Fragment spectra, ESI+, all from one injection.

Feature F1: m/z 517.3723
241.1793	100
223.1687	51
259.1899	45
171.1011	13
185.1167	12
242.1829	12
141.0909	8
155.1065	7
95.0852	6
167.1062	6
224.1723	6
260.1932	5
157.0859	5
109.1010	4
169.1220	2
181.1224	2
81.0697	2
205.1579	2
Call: The ion is C28H53O8+. Estimated probability 0.98. RT = 8.2 min.
Peak formulas, by exact mass: 259.1899 C14H27O4+ | 241.1793 C14H25O3+ | 223.1687 C14H23O2+ | 185.1167 C10H17O3+ | 171.1011 C9H15O3+ | 167.1062 C10H15O2+ | 157.0859 C8H13O3+ | 155.1065 C9H15O2+ | 141.0909 C8H13O2+ | 95.0852 C7H11+

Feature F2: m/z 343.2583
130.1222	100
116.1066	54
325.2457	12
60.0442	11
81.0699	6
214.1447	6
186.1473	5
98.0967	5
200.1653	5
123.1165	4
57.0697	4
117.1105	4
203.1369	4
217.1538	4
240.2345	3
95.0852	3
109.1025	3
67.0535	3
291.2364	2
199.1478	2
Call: Ion formula probably C18H35N2O4+. Estimated probability 0.66. RT = 8.3 min.
Peak formulas, by exact mass: 325.2457 C18H33N2O3+ loss of H2O | 214.1447 C11H20NO3+ loss of C7H15NO | 200.1653 C11H22NO2+ loss of C7H13NO2 | 186.1473 C10H20NO2+ loss of C8H15NO2 | 130.1222 C7H16NO+ | 123.1165 C9H15+ | 116.1066 C6H14NO+ | 98.0967 C6H12N+ | 81.0699 C6H9+ | 60.0442 C2H6NO+ | 57.0697 C4H9+

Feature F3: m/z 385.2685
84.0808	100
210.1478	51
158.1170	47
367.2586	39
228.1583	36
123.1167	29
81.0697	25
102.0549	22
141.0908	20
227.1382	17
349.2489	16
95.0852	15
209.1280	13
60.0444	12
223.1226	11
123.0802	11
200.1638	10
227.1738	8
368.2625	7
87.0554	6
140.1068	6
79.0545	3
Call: The ion is C20H37N2O5+. Estimated probability 0.99. RT = 8.2 min.
Peak formulas, by exact mass: 367.2586 C20H35N2O4+ loss of H2O | 349.2489 C20H33N2O3+ loss of 2 H2O | 228.1583 C12H22NO3+ loss of C8H15NO2 | 227.1738 C12H23N2O2+ loss of C8H14O3 | 227.1382 C11H19N2O3+ loss of C9H18O2 | 210.1478 C12H20NO2+ loss of C8H17NO3 | 209.1280 C11H17N2O2+ loss of C9H20O3 | 200.1638 C11H22NO2+ loss of C9H15NO3 | 158.1170 C8H16NO2+ | 141.0908 C8H13O2+ | 140.1068 C8H14NO+ | 123.1167 C9H15+ | 123.0802 C8H11O+ | 102.0549 C4H8NO2+ | 95.0852 C7H11+ | 87.0554 C3H7N2O+ | 84.0808 C5H10N+ | 81.0697 C6H9+ | 60.0444 C2H6NO+

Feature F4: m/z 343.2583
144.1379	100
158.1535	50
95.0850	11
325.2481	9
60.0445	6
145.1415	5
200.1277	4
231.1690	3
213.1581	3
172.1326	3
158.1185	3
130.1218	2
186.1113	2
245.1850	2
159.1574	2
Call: Ion C18H35N2O4+, likely [M+H]+ of C18H34N2O4; structure open. Estimated probability 0.99. RT = 8.2 min.
Peak formulas, by exact mass: 325.2481 C18H33N2O3+ loss of H2O | 200.1277 C10H18NO3+ loss of C8H17NO | 158.1535 C9H20NO+ loss of C9H15NO3 | 144.1379 C8H18NO+ loss of C10H17NO3 | 95.0850 C7H11+ | 60.0445 C2H6NO+

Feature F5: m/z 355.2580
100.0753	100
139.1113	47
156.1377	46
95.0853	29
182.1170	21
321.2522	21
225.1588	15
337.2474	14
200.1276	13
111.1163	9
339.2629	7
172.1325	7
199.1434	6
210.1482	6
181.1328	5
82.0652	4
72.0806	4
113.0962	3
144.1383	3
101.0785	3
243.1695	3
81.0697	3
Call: The ion is C19H35N2O4+. Estimated probability 0.94. RT = 8.3 min.
Peak formulas, by exact mass: 337.2474 C19H33N2O3+ loss of H2O | 225.1588 C12H21N2O2+ loss of C7H14O2 | 210.1482 C12H20NO2+ loss of C7H15NO2 | 200.1276 C10H18NO3+ loss of C9H17NO | 199.1434 C10H19N2O2+ loss of C9H16O2 | 182.1170 C10H16NO2+ loss of C9H19NO2 | 181.1328 C10H17N2O+ loss of C9H18O3 | 172.1325 C9H18NO2+ loss of C10H17NO2 | 156.1377 C9H18NO+ loss of C10H17NO3 | 139.1113 C9H15O+ | 111.1163 C8H15+ | 100.0753 C5H10NO+ | 95.0853 C7H11+

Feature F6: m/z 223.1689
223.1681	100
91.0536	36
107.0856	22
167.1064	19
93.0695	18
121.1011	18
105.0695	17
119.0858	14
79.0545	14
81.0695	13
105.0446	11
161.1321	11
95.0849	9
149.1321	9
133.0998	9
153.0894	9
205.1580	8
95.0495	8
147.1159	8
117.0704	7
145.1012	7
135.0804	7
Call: The ion is C14H23O2+. Estimated probability 1.00. Possibly an in-source product of F1. RT = 8.2 min.
Peak formulas, by exact mass: 223.1681 C14H23O2+ (precursor) | 205.1580 C14H21O+ loss of H2O | 167.1064 C10H15O2+ loss of C4H8 | 161.1321 C12H17+ loss of C2H6O2 | 153.0894 C9H13O2+ loss of C5H10 | 149.1321 C11H17+ loss of C3H6O2 | 147.1159 C11H15+ loss of C3H8O2 | 145.1012 C11H13+ loss of C3H10O2 | 135.0804 C9H11O+ loss of C5H12O | 133.0998 C10H13+ loss of C4H10O2 | 121.1011 C9H13+ loss of C5H10O2 | 119.0858 C9H11+ loss of C5H12O2 | 117.0704 C9H9+ loss of C5H14O2 | 107.0856 C8H11+ loss of C6H12O2 | 105.0695 C8H9+ loss of C6H14O2 | 95.0849 C7H11+ loss of C7H12O2 | 95.0495 C6H7O+ loss of C8H16O | 93.0695 C7H9+ loss of C7H14O2 | 91.0536 C7H7+ loss of C7H16O2 | 81.0695 C6H9+ loss of C8H14O2 | 79.0545 C6H7+ loss of C8H16O2

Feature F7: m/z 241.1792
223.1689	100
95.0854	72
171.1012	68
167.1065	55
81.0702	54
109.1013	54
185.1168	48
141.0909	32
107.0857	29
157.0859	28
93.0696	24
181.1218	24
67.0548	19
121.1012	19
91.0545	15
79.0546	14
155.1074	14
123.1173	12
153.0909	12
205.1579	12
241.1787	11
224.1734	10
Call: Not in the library, but it fragments like Cashmeran (CC1C(C)(C)C2=C(C(=O)CCC2)C1(C)C) offset by +34.0055 = +H2O2. Ion C14H25O3+, neutral C14H24O3. Treat the relationship as a lead only. Co-elutes with F1, which gives this ion as a fragment: possibly formed in the source. RT = 8.2 min.
Peak formulas, by exact mass: 241.1787 C14H25O3+ (precursor) | 223.1689 C14H23O2+ loss of H2O | 185.1168 C10H17O3+ loss of C4H8 | 181.1218 C11H17O2+ loss of C3H8O | 171.1012 C9H15O3+ loss of C5H10 | 167.1065 C10H15O2+ loss of C4H10O | 157.0859 C8H13O3+ loss of C6H12 | 155.1074 C9H15O2+ loss of C5H10O | 153.0909 C9H13O2+ loss of C5H12O | 141.0909 C8H13O2+ loss of C6H12O | 123.1173 C9H15+ loss of C5H10O3 | 121.1012 C9H13+ loss of C5H12O3 | 109.1013 C8H13+ loss of C6H12O3 | 107.0857 C8H11+ loss of C6H14O3 | 95.0854 C7H11+ loss of C7H14O3 | 93.0696 C7H9+ loss of C7H16O3 | 91.0545 C7H7+ loss of C7H18O3 | 81.0702 C6H9+ loss of C8H16O3 | 79.0546 C6H7+ loss of C8H18O3 | 67.0548 C5H7+ loss of C9H18O3

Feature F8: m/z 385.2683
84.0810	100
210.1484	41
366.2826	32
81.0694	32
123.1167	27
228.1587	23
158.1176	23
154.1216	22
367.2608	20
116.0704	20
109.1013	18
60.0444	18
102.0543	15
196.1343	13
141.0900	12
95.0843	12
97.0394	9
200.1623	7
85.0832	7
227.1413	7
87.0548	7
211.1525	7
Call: The ion is C20H37N2O5+. Estimated probability 0.99. RT = 8.1 min.
Peak formulas, by exact mass: 367.2608 C20H35N2O4+ loss of H2O | 228.1587 C12H22NO3+ loss of C8H15NO2 | 210.1484 C12H20NO2+ loss of C8H17NO3 | 200.1623 C11H22NO2+ loss of C9H15NO3 | 196.1343 C11H18NO2+ loss of C9H19NO3 | 158.1176 C8H16NO2+ | 154.1216 C9H16NO+ | 141.0900 C8H13O2+ | 123.1167 C9H15+ | 116.0704 C5H10NO2+ | 109.1013 C8H13+ | 102.0543 C4H8NO2+ | 97.0394 C4H5N2O+ | 95.0843 C7H11+ | 87.0548 C3H7N2O+ | 84.0810 C5H10N+ | 81.0694 C6H9+ | 60.0444 C2H6NO+

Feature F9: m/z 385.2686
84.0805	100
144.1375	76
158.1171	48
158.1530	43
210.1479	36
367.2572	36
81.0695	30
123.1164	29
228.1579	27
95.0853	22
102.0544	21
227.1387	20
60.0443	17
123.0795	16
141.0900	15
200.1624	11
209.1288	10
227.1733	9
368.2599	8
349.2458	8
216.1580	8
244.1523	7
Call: The ion is C20H37N2O5+. Estimated probability 0.99. RT = 8.2 min.
Peak formulas, by exact mass: 367.2572 C20H35N2O4+ loss of H2O | 349.2458 C20H33N2O3+ loss of 2 H2O | 244.1523 C12H22NO4+ loss of C8H15NO | 228.1579 C12H22NO3+ loss of C8H15NO2 | 227.1733 C12H23N2O2+ loss of C8H14O3 | 227.1387 C11H19N2O3+ loss of C9H18O2 | 216.1580 C11H22NO3+ loss of C9H15NO2 | 210.1479 C12H20NO2+ loss of C8H17NO3 | 209.1288 C11H17N2O2+ loss of C9H20O3 | 200.1624 C11H22NO2+ loss of C9H15NO3 | 158.1530 C9H20NO+ | 158.1171 C8H16NO2+ | 144.1375 C8H18NO+ | 141.0900 C8H13O2+ | 123.1164 C9H15+ | 123.0795 C8H11O+ | 102.0544 C4H8NO2+ | 95.0853 C7H11+ | 84.0805 C5H10N+ | 81.0695 C6H9+ | 60.0443 C2H6NO+

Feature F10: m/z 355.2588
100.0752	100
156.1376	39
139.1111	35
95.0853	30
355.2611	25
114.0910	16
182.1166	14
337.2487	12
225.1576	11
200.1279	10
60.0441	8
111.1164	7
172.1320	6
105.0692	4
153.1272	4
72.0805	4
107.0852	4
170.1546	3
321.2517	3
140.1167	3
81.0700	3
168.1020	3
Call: The ion is C19H35N2O4+. Estimated probability 0.94. RT = 8.3 min.
Peak formulas, by exact mass: 355.2611 C19H35N2O4+ (precursor) | 337.2487 C19H33N2O3+ loss of H2O | 225.1576 C12H21N2O2+ loss of C7H14O2 | 200.1279 C10H18NO3+ loss of C9H17NO | 182.1166 C10H16NO2+ loss of C9H19NO2 | 172.1320 C9H18NO2+ loss of C10H17NO2 | 156.1376 C9H18NO+ loss of C10H17NO3 | 153.1272 C10H17O+ | 139.1111 C9H15O+ | 114.0910 C6H12NO+ | 111.1164 C8H15+ | 105.0692 C8H9+ | 100.0752 C5H10NO+ | 95.0853 C7H11+ | 60.0441 C2H6NO+

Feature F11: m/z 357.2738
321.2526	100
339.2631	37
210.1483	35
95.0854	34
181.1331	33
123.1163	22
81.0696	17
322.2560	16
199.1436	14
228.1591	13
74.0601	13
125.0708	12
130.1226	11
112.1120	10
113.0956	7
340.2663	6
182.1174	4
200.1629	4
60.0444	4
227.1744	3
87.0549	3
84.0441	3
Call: Ion C19H37N2O4+, likely [M+H]+ of C19H36N2O4; structure open. Likely class: Carboxylic acids and derivatives. Estimated probability 0.96. RT = 8.2 min.
Peak formulas, by exact mass: 339.2631 C19H35N2O3+ loss of H2O | 321.2526 C19H33N2O2+ loss of 2 H2O | 228.1591 C12H22NO3+ loss of C7H15NO | 210.1483 C12H20NO2+ loss of C7H17NO2 | 200.1629 C11H22NO2+ loss of C8H15NO2 | 199.1436 C10H19N2O2+ loss of C9H18O2 | 182.1174 C10H16NO2+ loss of C9H21NO2 | 181.1331 C10H17N2O+ loss of C9H20O3 | 130.1226 C7H16NO+ | 125.0708 C6H9N2O+ | 123.1163 C9H15+ | 113.0956 C7H13O+ | 112.1120 C7H14N+ | 95.0854 C7H11+ | 81.0696 C6H9+ | 74.0601 C3H8NO+ | 60.0444 C2H6NO+

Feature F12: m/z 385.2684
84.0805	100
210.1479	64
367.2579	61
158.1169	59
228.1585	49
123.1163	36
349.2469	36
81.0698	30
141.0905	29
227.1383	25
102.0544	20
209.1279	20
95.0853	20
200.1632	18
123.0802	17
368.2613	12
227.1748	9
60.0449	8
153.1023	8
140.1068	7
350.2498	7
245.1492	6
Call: The ion is C20H37N2O5+. Estimated probability 0.99. RT = 8.2 min.
Peak formulas, by exact mass: 367.2579 C20H35N2O4+ loss of H2O | 349.2469 C20H33N2O3+ loss of 2 H2O | 245.1492 C11H21N2O4+ loss of C9H16O | 228.1585 C12H22NO3+ loss of C8H15NO2 | 227.1748 C12H23N2O2+ loss of C8H14O3 | 227.1383 C11H19N2O3+ loss of C9H18O2 | 210.1479 C12H20NO2+ loss of C8H17NO3 | 209.1279 C11H17N2O2+ loss of C9H20O3 | 200.1632 C11H22NO2+ loss of C9H15NO3 | 158.1169 C8H16NO2+ | 153.1023 C8H13N2O+ | 141.0905 C8H13O2+ | 140.1068 C8H14NO+ | 123.1163 C9H15+ | 123.0802 C8H11O+ | 102.0544 C4H8NO2+ | 95.0853 C7H11+ | 84.0805 C5H10N+ | 81.0698 C6H9+ | 60.0449 C2H6NO+

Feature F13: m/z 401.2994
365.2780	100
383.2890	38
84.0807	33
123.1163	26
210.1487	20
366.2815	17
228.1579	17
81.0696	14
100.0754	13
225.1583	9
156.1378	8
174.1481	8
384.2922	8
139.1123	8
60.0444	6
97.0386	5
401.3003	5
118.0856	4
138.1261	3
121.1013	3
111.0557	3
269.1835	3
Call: Ion C21H41N2O5+, likely [M+H]+ of C21H40N2O5; structure open. Estimated probability 0.78. RT = 8.1 min.
Peak formulas, by exact mass: 401.3003 C21H41N2O5+ (precursor) | 383.2890 C21H39N2O4+ loss of H2O | 365.2780 C21H37N2O3+ loss of 2 H2O | 228.1579 C12H22NO3+ loss of C9H19NO2 | 225.1583 C12H21N2O2+ loss of C9H20O3 | 210.1487 C12H20NO2+ loss of C9H21NO3 | 174.1481 C9H20NO2+ | 156.1378 C9H18NO+ | 139.1123 C9H15O+ | 123.1163 C9H15+ | 100.0754 C5H10NO+ | 97.0386 C4H5N2O+ | 84.0807 C5H10N+ | 81.0696 C6H9+ | 60.0444 C2H6NO+

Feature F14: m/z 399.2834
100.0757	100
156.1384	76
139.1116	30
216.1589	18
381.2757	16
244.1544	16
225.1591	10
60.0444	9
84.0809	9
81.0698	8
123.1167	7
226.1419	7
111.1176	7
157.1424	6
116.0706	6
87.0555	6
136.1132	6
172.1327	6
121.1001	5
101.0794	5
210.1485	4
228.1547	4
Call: The ion is C21H39N2O5+. Estimated probability 0.97. RT = 8.3 min.
Peak formulas, by exact mass: 381.2757 C21H37N2O4+ loss of H2O | 244.1544 C12H22NO4+ loss of C9H17NO | 226.1419 C12H20NO3+ loss of C9H19NO2 | 225.1591 C12H21N2O2+ loss of C9H18O3 | 216.1589 C11H22NO3+ loss of C10H17NO2 | 210.1485 C12H20NO2+ loss of C9H19NO3 | 172.1327 C9H18NO2+ | 156.1384 C9H18NO+ | 139.1116 C9H15O+ | 136.1132 C9H14N+ | 123.1167 C9H15+ | 121.1001 C9H13+ | 116.0706 C5H10NO2+ | 111.1176 C8H15+ | 100.0757 C5H10NO+ | 87.0555 C3H7N2O+ | 84.0809 C5H10N+ | 81.0698 C6H9+ | 60.0444 C2H6NO+

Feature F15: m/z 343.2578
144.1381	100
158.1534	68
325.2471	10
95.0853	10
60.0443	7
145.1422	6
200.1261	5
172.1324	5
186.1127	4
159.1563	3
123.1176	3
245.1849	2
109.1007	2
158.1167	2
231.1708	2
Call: Ion C18H35N2O4+, likely [M+H]+ of C18H34N2O4; structure open. Estimated probability 0.98. RT = 8.2 min.
Peak formulas, by exact mass: 325.2471 C18H33N2O3+ loss of H2O | 200.1261 C10H18NO3+ loss of C8H17NO | 172.1324 C9H18NO2+ loss of C9H17NO2 | 158.1534 C9H20NO+ loss of C9H15NO3 | 144.1381 C8H18NO+ loss of C10H17NO3 | 95.0853 C7H11+ | 60.0443 C2H6NO+

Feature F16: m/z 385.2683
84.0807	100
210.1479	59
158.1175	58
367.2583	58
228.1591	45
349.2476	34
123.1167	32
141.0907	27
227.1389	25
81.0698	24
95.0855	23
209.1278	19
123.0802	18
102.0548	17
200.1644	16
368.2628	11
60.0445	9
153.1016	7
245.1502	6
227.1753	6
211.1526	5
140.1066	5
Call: The ion is C20H37N2O5+. Estimated probability 0.99. RT = 8.3 min.
Peak formulas, by exact mass: 367.2583 C20H35N2O4+ loss of H2O | 349.2476 C20H33N2O3+ loss of 2 H2O | 245.1502 C11H21N2O4+ loss of C9H16O | 228.1591 C12H22NO3+ loss of C8H15NO2 | 227.1753 C12H23N2O2+ loss of C8H14O3 | 227.1389 C11H19N2O3+ loss of C9H18O2 | 210.1479 C12H20NO2+ loss of C8H17NO3 | 209.1278 C11H17N2O2+ loss of C9H20O3 | 200.1644 C11H22NO2+ loss of C9H15NO3 | 158.1175 C8H16NO2+ | 153.1016 C8H13N2O+ | 141.0907 C8H13O2+ | 140.1066 C8H14NO+ | 123.1167 C9H15+ | 123.0802 C8H11O+ | 102.0548 C4H8NO2+ | 95.0855 C7H11+ | 84.0807 C5H10N+ | 81.0698 C6H9+ | 60.0445 C2H6NO+

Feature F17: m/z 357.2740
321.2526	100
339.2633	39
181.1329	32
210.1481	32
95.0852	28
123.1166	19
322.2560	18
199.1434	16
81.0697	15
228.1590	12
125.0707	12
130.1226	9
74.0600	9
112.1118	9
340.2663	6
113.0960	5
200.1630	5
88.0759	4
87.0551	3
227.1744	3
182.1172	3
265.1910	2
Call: Ion C19H37N2O4+, likely [M+H]+ of C19H36N2O4; structure open. Likely class: Carboxylic acids and derivatives. Estimated probability 0.96. RT = 8.2 min.
Peak formulas, by exact mass: 339.2633 C19H35N2O3+ loss of H2O | 321.2526 C19H33N2O2+ loss of 2 H2O | 228.1590 C12H22NO3+ loss of C7H15NO | 210.1481 C12H20NO2+ loss of C7H17NO2 | 200.1630 C11H22NO2+ loss of C8H15NO2 | 199.1434 C10H19N2O2+ loss of C9H18O2 | 181.1329 C10H17N2O+ loss of C9H20O3 | 130.1226 C7H16NO+ | 125.0707 C6H9N2O+ | 123.1166 C9H15+ | 113.0960 C7H13O+ | 112.1118 C7H14N+ | 95.0852 C7H11+ | 81.0697 C6H9+ | 74.0600 C3H8NO+

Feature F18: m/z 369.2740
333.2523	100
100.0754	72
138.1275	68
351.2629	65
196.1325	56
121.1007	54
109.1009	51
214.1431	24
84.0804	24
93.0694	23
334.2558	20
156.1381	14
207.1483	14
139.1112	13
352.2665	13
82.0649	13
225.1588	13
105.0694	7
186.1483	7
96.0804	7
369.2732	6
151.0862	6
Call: The ion is C20H37N2O4+. Estimated probability 0.99. RT = 8.3 min.
Peak formulas, by exact mass: 369.2732 C20H37N2O4+ (precursor) | 351.2629 C20H35N2O3+ loss of H2O | 333.2523 C20H33N2O2+ loss of 2 H2O | 225.1588 C12H21N2O2+ loss of C8H16O2 | 214.1431 C11H20NO3+ loss of C9H17NO | 207.1483 C12H19N2O+ loss of C8H18O3 | 196.1325 C11H18NO2+ loss of C9H19NO2 | 186.1483 C10H20NO2+ loss of C10H17NO2 | 156.1381 C9H18NO+ | 151.0862 C8H11N2O+ | 139.1112 C9H15O+ | 138.1275 C9H16N+ | 121.1007 C9H13+ | 109.1009 C8H13+ | 105.0694 C8H9+ | 100.0754 C5H10NO+ | 96.0804 C6H10N+ | 93.0694 C7H9+ | 84.0804 C5H10N+ | 82.0649 C5H8N+

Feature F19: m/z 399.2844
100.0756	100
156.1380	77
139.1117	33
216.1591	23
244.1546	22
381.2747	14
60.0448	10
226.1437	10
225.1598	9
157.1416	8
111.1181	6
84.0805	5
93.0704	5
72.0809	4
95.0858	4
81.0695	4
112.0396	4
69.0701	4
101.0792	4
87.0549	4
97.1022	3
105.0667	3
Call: The ion is C21H39N2O5+. Estimated probability 0.97. RT = 8.3 min.
Peak formulas, by exact mass: 381.2747 C21H37N2O4+ loss of H2O | 244.1546 C12H22NO4+ loss of C9H17NO | 226.1437 C12H20NO3+ loss of C9H19NO2 | 225.1598 C12H21N2O2+ loss of C9H18O3 | 216.1591 C11H22NO3+ loss of C10H17NO2 | 156.1380 C9H18NO+ | 139.1117 C9H15O+ | 111.1181 C8H15+ | 100.0756 C5H10NO+ | 93.0704 C7H9+ | 84.0805 C5H10N+ | 72.0809 C4H10N+ | 60.0448 C2H6NO+

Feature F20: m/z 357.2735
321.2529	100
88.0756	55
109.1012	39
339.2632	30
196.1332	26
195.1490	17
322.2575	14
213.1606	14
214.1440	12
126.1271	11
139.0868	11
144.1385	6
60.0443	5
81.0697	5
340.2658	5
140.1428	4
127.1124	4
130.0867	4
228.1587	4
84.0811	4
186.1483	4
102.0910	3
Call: Ion C19H37N2O4+, likely [M+H]+ of C19H36N2O4; structure open. Likely class: Carboxylic acids and derivatives. Estimated probability 0.96. RT = 8.1 min.
Peak formulas, by exact mass: 339.2632 C19H35N2O3+ loss of H2O | 321.2529 C19H33N2O2+ loss of 2 H2O | 214.1440 C11H20NO3+ loss of C8H17NO | 213.1606 C11H21N2O2+ loss of C8H16O2 | 196.1332 C11H18NO2+ loss of C8H19NO2 | 195.1490 C11H19N2O+ loss of C8H18O3 | 144.1385 C8H18NO+ | 140.1428 C9H18N+ | 139.0868 C7H11N2O+ | 130.0867 C6H12NO2+ | 127.1124 C8H15O+ | 126.1271 C8H16N+ | 109.1012 C8H13+ | 88.0756 C4H10NO+ | 81.0697 C6H9+ | 60.0443 C2H6NO+

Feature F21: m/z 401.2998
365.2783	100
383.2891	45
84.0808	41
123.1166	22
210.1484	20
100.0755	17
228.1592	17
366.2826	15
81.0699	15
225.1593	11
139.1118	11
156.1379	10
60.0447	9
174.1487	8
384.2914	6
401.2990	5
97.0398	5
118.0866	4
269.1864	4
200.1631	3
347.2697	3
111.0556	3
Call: Ion C21H41N2O5+, likely [M+H]+ of C21H40N2O5; structure open. Estimated probability 0.78. RT = 8.1 min.
Peak formulas, by exact mass: 401.2990 C21H41N2O5+ (precursor) | 383.2891 C21H39N2O4+ loss of H2O | 365.2783 C21H37N2O3+ loss of 2 H2O | 228.1592 C12H22NO3+ loss of C9H19NO2 | 225.1593 C12H21N2O2+ loss of C9H20O3 | 210.1484 C12H20NO2+ loss of C9H21NO3 | 174.1487 C9H20NO2+ | 156.1379 C9H18NO+ | 139.1118 C9H15O+ | 123.1166 C9H15+ | 118.0866 C5H12NO2+ | 100.0755 C5H10NO+ | 97.0398 C4H5N2O+ | 84.0808 C5H10N+ | 81.0699 C6H9+ | 60.0447 C2H6NO+

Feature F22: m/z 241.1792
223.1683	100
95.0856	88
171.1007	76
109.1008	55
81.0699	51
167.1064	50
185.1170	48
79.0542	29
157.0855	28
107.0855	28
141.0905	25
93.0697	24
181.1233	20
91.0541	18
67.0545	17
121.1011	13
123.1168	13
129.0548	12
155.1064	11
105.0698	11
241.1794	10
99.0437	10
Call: The ion is C14H25O3+. Estimated probability 0.99. RT = 8.2 min.
Peak formulas, by exact mass: 241.1794 C14H25O3+ (precursor) | 223.1683 C14H23O2+ loss of H2O | 185.1170 C10H17O3+ loss of C4H8 | 181.1233 C11H17O2+ loss of C3H8O | 171.1007 C9H15O3+ loss of C5H10 | 167.1064 C10H15O2+ loss of C4H10O | 157.0855 C8H13O3+ loss of C6H12 | 155.1064 C9H15O2+ loss of C5H10O | 141.0905 C8H13O2+ loss of C6H12O | 129.0548 C6H9O3+ loss of C8H16 | 123.1168 C9H15+ loss of C5H10O3 | 121.1011 C9H13+ loss of C5H12O3 | 109.1008 C8H13+ loss of C6H12O3 | 107.0855 C8H11+ loss of C6H14O3 | 105.0698 C8H9+ loss of C6H16O3 | 99.0437 C5H7O2+ loss of C9H18O | 95.0856 C7H11+ loss of C7H14O3 | 93.0697 C7H9+ loss of C7H16O3 | 91.0541 C7H7+ loss of C7H18O3 | 81.0699 C6H9+ loss of C8H16O3 | 79.0542 C6H7+ loss of C8H18O3 | 67.0545 C5H7+ loss of C9H18O3

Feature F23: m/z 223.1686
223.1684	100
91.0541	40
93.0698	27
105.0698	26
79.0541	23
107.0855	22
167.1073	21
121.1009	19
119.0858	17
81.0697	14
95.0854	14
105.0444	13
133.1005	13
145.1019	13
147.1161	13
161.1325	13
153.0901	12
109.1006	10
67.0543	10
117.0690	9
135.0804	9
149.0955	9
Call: The ion is C14H23O2+. Estimated probability 1.00. RT = 8.2 min.
Peak formulas, by exact mass: 223.1684 C14H23O2+ (precursor) | 167.1073 C10H15O2+ loss of C4H8 | 161.1325 C12H17+ loss of C2H6O2 | 153.0901 C9H13O2+ loss of C5H10 | 149.0955 C10H13O+ loss of C4H10O | 147.1161 C11H15+ loss of C3H8O2 | 145.1019 C11H13+ loss of C3H10O2 | 135.0804 C9H11O+ loss of C5H12O | 133.1005 C10H13+ loss of C4H10O2 | 121.1009 C9H13+ loss of C5H10O2 | 119.0858 C9H11+ loss of C5H12O2 | 117.0690 C9H9+ loss of C5H14O2 | 109.1006 C8H13+ loss of C6H10O2 | 107.0855 C8H11+ loss of C6H12O2 | 105.0698 C8H9+ loss of C6H14O2 | 95.0854 C7H11+ loss of C7H12O2 | 93.0698 C7H9+ loss of C7H14O2 | 91.0541 C7H7+ loss of C7H16O2 | 81.0697 C6H9+ loss of C8H14O2 | 79.0541 C6H7+ loss of C8H16O2 | 67.0543 C5H7+ loss of C9H16O2

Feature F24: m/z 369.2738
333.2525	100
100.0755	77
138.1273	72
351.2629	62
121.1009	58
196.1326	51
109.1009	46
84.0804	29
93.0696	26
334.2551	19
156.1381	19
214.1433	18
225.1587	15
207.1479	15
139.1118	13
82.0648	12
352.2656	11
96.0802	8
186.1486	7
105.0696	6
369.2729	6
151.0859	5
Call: The ion is C20H37N2O4+. Estimated probability 0.99. RT = 8.3 min.
Peak formulas, by exact mass: 369.2729 C20H37N2O4+ (precursor) | 351.2629 C20H35N2O3+ loss of H2O | 333.2525 C20H33N2O2+ loss of 2 H2O | 225.1587 C12H21N2O2+ loss of C8H16O2 | 214.1433 C11H20NO3+ loss of C9H17NO | 207.1479 C12H19N2O+ loss of C8H18O3 | 196.1326 C11H18NO2+ loss of C9H19NO2 | 186.1486 C10H20NO2+ loss of C10H17NO2 | 156.1381 C9H18NO+ | 151.0859 C8H11N2O+ | 139.1118 C9H15O+ | 138.1273 C9H16N+ | 121.1009 C9H13+ | 109.1009 C8H13+ | 105.0696 C8H9+ | 100.0755 C5H10NO+ | 96.0802 C6H10N+ | 93.0696 C7H9+ | 84.0804 C5H10N+ | 82.0648 C5H8N+

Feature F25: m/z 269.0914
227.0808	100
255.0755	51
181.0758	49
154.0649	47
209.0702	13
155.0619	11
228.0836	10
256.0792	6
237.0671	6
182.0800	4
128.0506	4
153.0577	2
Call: Ion C15H13N2O3+, likely [M+H]+ of C15H12N2O3; structure open. Likely class: Harmala alkaloids. Estimated probability 0.99. RT = 8.3 min.
Possible structures for C15H12N2O3 [M+H]+ (probability): COC(=O)c1cc2c([nH]c3ccccc32)c(C(C)=O)n1 0.14 | COC(=O)c1cc2c([nH]c3ccccc32)c(C=CO)n1 (in silico) 0.09 | COC(=O)c1nc(C=O)c2[nH]c3ccccc3c2c1C 0.06 | something else 0.71
Peak formulas, by exact mass: 255.0755 C14H11N2O3+ loss of CH2 | 237.0671 C14H9N2O2+ loss of CH4O | 227.0808 C13H11N2O2+ loss of C2H2O | 209.0702 C13H9N2O+ loss of C2H4O2 | 181.0758 C12H9N2+ loss of C3H4O3 | 154.0649 C11H8N+ loss of C4H5NO3 | 128.0506 C9H6N+ loss of C6H7NO3

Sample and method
Source: Streptomyces coelicolor
Mass spectrometer: ESI-qQTOF Impact II
Study design: Streptomyces sp. BRA-346 produces epoxyketone peptide proteasome inhibitors at low yield. The epn/tmc gene cluster was cloned into the host Streptomyces coelicolor M1146, and extracts of the wild type, the recombinant and the host were compared by LC-MS/MS molecular networking.
Genotype: heterologous expression of epn/tmc cluster
Medium: A1 medium
Extract: ethyl acetate crude extract
Strain: M1146-epn/tmc
Method: positive mode LC-MS/MS
Data set: Streptomyces sp. BRA-346 HeterologousExpression
